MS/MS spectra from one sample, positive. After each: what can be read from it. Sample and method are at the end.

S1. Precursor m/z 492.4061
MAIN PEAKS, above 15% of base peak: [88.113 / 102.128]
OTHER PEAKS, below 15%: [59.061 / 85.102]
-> Composition C30H54NO4+; not identified further. tR 6.4 min.

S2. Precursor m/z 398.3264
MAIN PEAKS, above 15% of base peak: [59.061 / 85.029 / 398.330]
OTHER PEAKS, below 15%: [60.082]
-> Main product ions: 85.029 C4H5O2+, 60.082 C3H10N+. Composition C23H44NO4+; not identified further. tR 3.2 min.

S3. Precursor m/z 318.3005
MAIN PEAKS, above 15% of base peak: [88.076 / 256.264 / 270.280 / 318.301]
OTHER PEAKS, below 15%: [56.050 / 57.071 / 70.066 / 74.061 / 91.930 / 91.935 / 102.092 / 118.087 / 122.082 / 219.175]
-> Main product ions: 270.280 C17H36NO+, 88.076 C4H10NO+. Composition C18H40NO3+; not identified further. tR 3.1 min.
Structure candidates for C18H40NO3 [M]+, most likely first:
  CCCCCCCCCCCCCC[N+](O)(CCO)CCO (in silico): 11%
  other: 89%

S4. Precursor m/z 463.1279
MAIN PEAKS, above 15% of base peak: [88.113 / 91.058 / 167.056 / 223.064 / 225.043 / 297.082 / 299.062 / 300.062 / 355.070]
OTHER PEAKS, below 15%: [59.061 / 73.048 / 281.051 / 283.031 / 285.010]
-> Fragments: 355.070 C19H10F3N2O2+, 297.082 C20H10FN2+, 91.058 C4H11S+. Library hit: CC1CN(c2ccc(OC(F)(F)F)cc2)CC(C)N1S(=O)(=O)c1cccc2c1CC(C(=O)O)C2; C23H25F3N2O5S; [M+H-2H2O]+. tR 4.0 min.

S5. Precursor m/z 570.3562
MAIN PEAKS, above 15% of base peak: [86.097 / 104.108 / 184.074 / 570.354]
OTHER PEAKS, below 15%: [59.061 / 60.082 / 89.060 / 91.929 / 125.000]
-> Composition C30H53NO7P+; not identified further. tR 3.7 min.

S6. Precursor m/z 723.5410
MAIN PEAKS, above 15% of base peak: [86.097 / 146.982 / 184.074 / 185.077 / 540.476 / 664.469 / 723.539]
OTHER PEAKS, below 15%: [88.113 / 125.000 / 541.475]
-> Composition C39H77N2NaO6P+; not identified further. Likely class: Sphingolipids. tR 11.5 min.

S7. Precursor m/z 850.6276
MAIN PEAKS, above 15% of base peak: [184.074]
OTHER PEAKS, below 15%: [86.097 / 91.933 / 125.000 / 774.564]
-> Peaks explained: 125.000 C2H6O4P+, 86.097 C5H12N+. Composition C49H89NO8P+; not identified further. tR 5.7 min.

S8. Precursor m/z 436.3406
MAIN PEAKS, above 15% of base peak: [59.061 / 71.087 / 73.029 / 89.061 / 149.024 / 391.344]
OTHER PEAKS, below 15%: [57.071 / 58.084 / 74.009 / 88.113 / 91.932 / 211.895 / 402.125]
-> Main product ions: 149.024 C8H5O3+, 73.029 C3H5O2+, 71.087 C5H11+. Composition C26H46NO4+; not identified further. tR 5.8 min.

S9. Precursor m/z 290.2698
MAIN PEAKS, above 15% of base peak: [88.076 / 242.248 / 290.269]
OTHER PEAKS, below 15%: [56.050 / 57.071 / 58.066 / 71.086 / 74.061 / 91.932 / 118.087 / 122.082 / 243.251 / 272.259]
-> Main product ions: 242.248 C15H32NO+, 122.082 C4H12NO3+, 88.076 C4H10NO+, 74.061 C3H8NO+, 58.066 C3H8N+, 56.050 C3H6N+. C16H36NO3+; most likely C16H35NO3 as [M+H]+. No structure assigned. tR 2.6 min.
Structure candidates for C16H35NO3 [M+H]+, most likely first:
  N,N-bis(2-hydroxyethyl)dodecan-1-amine oxide, CCCCCCCCCCCC[N+]([O-])(CCO)CCO: 49%
  other: 51%

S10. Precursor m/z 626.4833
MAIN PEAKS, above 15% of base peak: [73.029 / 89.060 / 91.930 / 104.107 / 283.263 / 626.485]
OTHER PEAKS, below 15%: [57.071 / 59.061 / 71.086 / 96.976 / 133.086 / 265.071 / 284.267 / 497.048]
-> Fragments: 283.263 C18H35O2+, 73.029 C3H5O2+. Composition C32H68NO10+; not identified further. Likely class: Fatty Acyls. tR 5.2 min.

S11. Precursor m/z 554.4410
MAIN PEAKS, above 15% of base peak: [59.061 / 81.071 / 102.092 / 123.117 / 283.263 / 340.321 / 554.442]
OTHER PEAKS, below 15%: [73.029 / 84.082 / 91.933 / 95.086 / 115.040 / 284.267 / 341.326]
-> Composition C32H60NO6+; not identified further. Likely class: Fatty Acyls. tR 10.4 min.

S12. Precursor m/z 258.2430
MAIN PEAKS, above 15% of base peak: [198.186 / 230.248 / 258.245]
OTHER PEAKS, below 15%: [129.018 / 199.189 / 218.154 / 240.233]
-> C15H32NO2+; most likely C15H31NO2 as [M+H]+. No structure assigned. tR 3.4 min.

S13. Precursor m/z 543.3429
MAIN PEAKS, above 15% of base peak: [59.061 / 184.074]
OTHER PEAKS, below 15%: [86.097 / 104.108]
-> Composition C31H47N2O6+; not identified further. This ion alone may not settle the call. tR 3.7 min.

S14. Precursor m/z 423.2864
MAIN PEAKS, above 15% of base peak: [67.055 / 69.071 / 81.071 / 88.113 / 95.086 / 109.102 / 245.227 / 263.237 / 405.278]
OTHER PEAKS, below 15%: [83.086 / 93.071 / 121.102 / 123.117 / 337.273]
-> Peaks explained: 405.278 C23H37N2O4+, 263.237 C18H31O+, 245.227 C18H29+, 95.086 C7H11+, 88.113 C5H14N+, 81.071 C6H9+. Best formula C23H38N2O5 as [M+H]+; not identified further. tR 4.4 min.

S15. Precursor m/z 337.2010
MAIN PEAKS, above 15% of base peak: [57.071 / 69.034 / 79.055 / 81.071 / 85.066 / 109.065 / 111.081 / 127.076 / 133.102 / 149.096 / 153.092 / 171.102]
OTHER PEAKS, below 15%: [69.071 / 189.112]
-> C19H29O5+; most likely C19H28O5 as [M+H]+. No structure assigned. tR 3.8 min.

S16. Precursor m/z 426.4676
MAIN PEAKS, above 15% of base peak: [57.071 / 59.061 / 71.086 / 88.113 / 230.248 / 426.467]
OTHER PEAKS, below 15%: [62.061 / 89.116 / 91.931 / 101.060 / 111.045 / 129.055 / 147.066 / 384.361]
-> Composition C28H60NO+; not identified further. tR 7.2 min.

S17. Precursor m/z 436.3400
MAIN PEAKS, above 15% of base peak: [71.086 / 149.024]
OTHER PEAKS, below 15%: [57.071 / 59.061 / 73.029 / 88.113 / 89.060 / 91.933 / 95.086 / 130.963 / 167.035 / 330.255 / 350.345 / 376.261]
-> Composition C26H46NO4+; not identified further. tR 7.0 min.

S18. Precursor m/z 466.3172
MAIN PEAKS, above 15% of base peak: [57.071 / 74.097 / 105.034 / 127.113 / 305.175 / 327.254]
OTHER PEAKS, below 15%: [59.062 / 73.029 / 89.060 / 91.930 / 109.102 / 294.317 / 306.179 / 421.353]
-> Composition C26H44NO6+; not identified further. tR 5.9 min.

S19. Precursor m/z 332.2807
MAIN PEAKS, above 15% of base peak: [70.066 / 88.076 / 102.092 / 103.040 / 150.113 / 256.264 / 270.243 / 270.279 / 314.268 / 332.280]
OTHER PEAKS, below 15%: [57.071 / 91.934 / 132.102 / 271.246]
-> Peaks explained: 270.243 C16H32NO2+, 256.264 C16H34NO+, 88.076 C4H10NO+. C18H38NO4+; most likely C18H37NO4 as [M+H]+. No structure assigned. tR 2.6 min.
Structure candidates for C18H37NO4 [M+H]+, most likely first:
  CCCCCCCCCCCC(=O)N(CCO)CCOCCO (in silico): 17%
  other: 83%

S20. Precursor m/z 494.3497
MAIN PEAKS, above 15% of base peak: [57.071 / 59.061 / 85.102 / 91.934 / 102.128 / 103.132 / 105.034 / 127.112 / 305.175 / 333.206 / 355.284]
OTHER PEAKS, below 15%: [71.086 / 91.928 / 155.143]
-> Assigned ions: 355.284 C21H39O4+, 305.175 C18H25O4+, 105.034 C7H5O+. Composition C28H48NO6+; not identified further. tR 7.4 min.

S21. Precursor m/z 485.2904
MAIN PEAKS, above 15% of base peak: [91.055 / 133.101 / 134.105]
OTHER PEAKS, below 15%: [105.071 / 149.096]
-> C29H40O6, [M+H]+: c1cc(C2OC(C(O)CO)C3OC(c4ccc(CCC)cc4)OC(CCC)C3O2)ccc1CCC or an isomer (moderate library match). tR 3.9 min.

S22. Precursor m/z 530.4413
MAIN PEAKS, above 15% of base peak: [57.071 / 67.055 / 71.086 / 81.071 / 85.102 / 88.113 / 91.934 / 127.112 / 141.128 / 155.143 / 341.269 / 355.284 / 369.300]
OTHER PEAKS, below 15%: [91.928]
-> Main product ions: 369.300 C22H41O4+, 341.269 C20H37O4+, 57.071 C4H9+. Composition C30H60NO6+; not identified further. Likely class: Glycerolipids. tR 11.7 min.

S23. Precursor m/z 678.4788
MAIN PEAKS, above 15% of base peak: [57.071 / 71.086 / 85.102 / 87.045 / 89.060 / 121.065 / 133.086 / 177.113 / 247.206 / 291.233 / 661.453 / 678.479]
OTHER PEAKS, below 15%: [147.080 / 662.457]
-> Composition C35H68NO11+; not identified further. Likely class: Phenol ethers. tR 3.3 min.

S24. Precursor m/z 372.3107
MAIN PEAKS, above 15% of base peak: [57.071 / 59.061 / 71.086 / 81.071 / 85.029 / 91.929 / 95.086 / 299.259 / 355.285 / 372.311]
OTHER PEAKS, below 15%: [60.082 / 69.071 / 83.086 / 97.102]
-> Composition C21H42NO4+; not identified further. Likely class: Fatty Acyls. tR 3.2 min.

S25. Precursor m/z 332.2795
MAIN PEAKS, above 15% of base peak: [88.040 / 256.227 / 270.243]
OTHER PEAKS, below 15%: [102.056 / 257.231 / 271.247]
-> C18H38NO4+; most likely C18H37NO4 as [M+H]+. No structure assigned. tR 4.2 min.

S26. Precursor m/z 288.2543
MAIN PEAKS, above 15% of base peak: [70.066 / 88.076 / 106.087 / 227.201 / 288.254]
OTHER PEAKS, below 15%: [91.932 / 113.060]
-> Neutral formula C16H33NO3 ([M+H]+); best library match Lauryl diethanolamide, SMILES CCCCCCCCCCCC(=O)N(CCO)CCO. Branching and double-bond position are not determined by this spectrum. tR 2.7 min.

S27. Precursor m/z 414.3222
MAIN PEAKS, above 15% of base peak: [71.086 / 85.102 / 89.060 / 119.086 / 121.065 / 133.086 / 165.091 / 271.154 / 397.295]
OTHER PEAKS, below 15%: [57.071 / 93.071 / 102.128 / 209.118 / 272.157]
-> Main product ions: 397.295 C23H41O5+, 271.154 C14H23O5+, 165.091 C10H13O2+, 121.065 C8H9O+, 119.086 C9H11+, 71.086 C5H11+. Composition C23H44NO5+; not identified further. tR 3.7 min.

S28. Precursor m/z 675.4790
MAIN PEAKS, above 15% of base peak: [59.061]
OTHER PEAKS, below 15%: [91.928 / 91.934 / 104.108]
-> Composition C35H67N2O10+; not identified further. This ion alone may not settle the call. tR 3.3 min.

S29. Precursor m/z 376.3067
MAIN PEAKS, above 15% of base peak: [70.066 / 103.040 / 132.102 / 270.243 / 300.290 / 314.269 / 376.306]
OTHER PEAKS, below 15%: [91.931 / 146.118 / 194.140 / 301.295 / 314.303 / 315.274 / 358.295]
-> Fragment formulas: 314.269 C18H36NO3+, 300.290 C18H38NO2+. C20H42NO5+; most likely C20H41NO5 as [M+H]+. No structure assigned. tR 2.6 min.

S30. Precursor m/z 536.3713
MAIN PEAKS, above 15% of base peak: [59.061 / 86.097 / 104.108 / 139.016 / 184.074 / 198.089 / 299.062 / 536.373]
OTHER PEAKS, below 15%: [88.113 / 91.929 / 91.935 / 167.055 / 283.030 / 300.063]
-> Fragments: 198.089 C6H17NO4P+, 139.016 C3H8O4P+, 104.108 C5H14NO+, 86.097 C5H12N+. Composition C27H55NO7P+; not identified further. Likely class: Glycerophospholipids. tR 4.4 min.
Structure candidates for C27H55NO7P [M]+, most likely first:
  CCCCCCCCC=CCCCCCCCC(=O)OCC(O)COP(=O)(OC)OCC[N+](C)(C)C: 47%
  CCCCCCCCC=CCCCCCCCC(=O)OC(CO)COP(=O)(OC)OCC[N+](C)(C)C (in silico): 5%
  other: 48%

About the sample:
Species: Homo sapiens
Acquired on: Q-Exactive
Preparation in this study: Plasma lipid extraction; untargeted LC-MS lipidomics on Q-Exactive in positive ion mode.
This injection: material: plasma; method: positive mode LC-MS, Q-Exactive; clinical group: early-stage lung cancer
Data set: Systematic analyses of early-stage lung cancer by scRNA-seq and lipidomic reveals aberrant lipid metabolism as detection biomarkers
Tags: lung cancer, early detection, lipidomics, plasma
